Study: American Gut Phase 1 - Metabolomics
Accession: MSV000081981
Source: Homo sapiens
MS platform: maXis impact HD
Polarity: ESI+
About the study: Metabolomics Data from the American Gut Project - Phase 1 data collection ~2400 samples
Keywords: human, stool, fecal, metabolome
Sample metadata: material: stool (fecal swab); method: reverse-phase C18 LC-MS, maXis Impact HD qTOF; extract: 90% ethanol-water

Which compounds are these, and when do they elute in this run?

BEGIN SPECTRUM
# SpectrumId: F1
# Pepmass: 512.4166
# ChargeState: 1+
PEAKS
- [89.0598,40] <C4H9O2+>
- [99.1160,11] <C7H15+>
- [133.0876,39]
- [169.1952,10] <C12H25+>
- [177.1151,34] <C11H15NO+•>
- [257.2494,20]
- [327.1996,21] <C14H31O8+ (C12H27N lost)>
- [495.3900,100] <C26H55O8+ (NH3 lost)>
- [496.3958,34]
- [512.4174,82] <precursor>
END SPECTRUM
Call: Ion formula C26H58NO8+; adduct and structure open. It comes off at 6.6 min.

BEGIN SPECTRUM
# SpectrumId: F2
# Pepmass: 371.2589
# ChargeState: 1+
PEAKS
- [80.0600,14]
- [121.0640,100] <C8H9O+>
- [122.0695,14]
- [135.0719,15]
- [145.1020,15]
- [147.0787,15]
- [161.0928,19]
- [353.2458,50] <C24H33O2+ (H2O lost)>
- [363.6612,13]
- [371.2551,49] <precursor>
END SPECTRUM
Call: Ion formula C24H35O3+; adduct and structure open. It comes off at 5.6 min.

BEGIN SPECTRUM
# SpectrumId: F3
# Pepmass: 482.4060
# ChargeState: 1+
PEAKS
- [83.0848,10] <C6H11+>
- [89.0601,36]
- [133.0865,39]
- [177.1148,23]
- [195.1238,7]
- [271.2597,18]
- [283.1734,17] <C12H27O7+ (C13H29N lost)>
- [465.3789,100] <C25H53O7+ (NH3 lost)>
- [466.3815,28]
- [482.4103,24]
END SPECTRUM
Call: Ion formula C25H56NO7+; adduct and structure open. Likely class: Organooxygen compounds. It comes off at 6.9 min.

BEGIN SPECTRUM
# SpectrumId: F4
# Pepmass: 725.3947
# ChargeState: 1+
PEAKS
- [185.1339,10] <C11H18FO+>
- [385.1795,100]
- [385.2454,9]
- [386.1787,32]
- [387.1754,17]
- [441.7336,8]
- [545.3267,8]
- [658.3816,9] <C40H48N7O2+ (H2FNO2 lost)>
- [721.4756,9]
- [722.4855,12]
END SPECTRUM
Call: Formula C40H49FN8O4 ([M+H]+), rings plus double bonds: 20. No structure assigned. It comes off at 6.0 min.

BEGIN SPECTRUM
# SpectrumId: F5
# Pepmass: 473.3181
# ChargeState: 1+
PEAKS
- [249.0683,33]
- [250.0735,4]
- [305.1315,37]
- [306.1345,5]
- [361.1934,78] <C21H30O3P+ (C8H16 lost)>
- [362.1958,19]
- [417.2569,44] <C25H38O3P+ (C4H8 lost)>
- [418.2588,17]
- [471.3303,4]
- [473.3183,100] <precursor>
END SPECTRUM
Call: Ion C29H46O3P+, likely [M+H]+ of C29H45O3P; structure open. It comes off at 8.4 min.
Ranked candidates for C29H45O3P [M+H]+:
CC(C)(C)c1ccc(OP(C)(=O)Oc2ccc(C(C)(C)C)cc2C(C)(C)C)c(C(C)(C)C)c1 25%
bis(2,4-ditert-butylphenyl) methyl phosphite, COP(Oc1ccc(C(C)(C)C)cc1C(C)(C)C)Oc1ccc(C(C)(C)C)cc1C(C)(C)C 14%
Cc1cc(C(C)(C)C)c(OP(O)Oc2ccc(C(C)(C)C)cc2C(C)(C)C)c(C(C)(C)C)c1 11%
something else 50%

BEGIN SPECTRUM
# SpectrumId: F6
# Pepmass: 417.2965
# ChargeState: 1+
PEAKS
- [106.0501,62] <C3H8NO3+>
- [119.0874,27]
- [145.0618,61]
- [163.0742,21] <C10H11O2+>
- [237.2234,27]
- [312.2538,89] <C18H34NO3+ (C3H7NO3 lost)>
- [313.2594,42]
- [314.2624,24]
- [399.2851,100] <C21H39N2O5+ (H2O lost)>
- [417.2906,21] <precursor>
END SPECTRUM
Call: Ion C21H41N2O6+, likely [M+H]+ of C21H40N2O6; structure open. Likely class: Carboxylic acids and derivatives. It comes off at 5.6 min.
Ranked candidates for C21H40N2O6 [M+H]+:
CCCCCCCCCCCCCC(O)CC(=O)NCC(=O)NC(CO)C(=O)O (in silico) 20%
CC(C)CCCCCCCCCCC(O)CC(=O)NCC(=O)NC(CO)C(=O)O (in silico) 4%
something else 76%
